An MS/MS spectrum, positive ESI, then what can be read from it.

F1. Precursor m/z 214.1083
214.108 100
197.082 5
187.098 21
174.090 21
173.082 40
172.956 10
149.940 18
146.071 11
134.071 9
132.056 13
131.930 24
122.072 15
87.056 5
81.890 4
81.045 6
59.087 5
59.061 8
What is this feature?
The ion is C11H12N5+. Retention time: 1103 s.
Peak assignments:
214.108: C11H12N5+ precursor
187.098: C10H11N4+ (loss of HCN)
174.090: C9H10N4+•
173.082: C9H9N4+ (loss of C2H3N)
146.071: C8H8N3+ (loss of C3H4N2)
134.071: C7H8N3+ (loss of C4H4N2)
132.056: C7H6N3+ (loss of C4H6N2)
122.072: C6H8N3+ (loss of C5H4N2)
81.045: C4H5N2+ (loss of C7H7N3)
59.061: C2H7N2+ (loss of C9H5N3)

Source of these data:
Instrument: Q Exactive
Method: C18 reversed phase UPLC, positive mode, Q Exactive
Run type: blank
Dataset: Massive Cotton pos gutcontent faeces
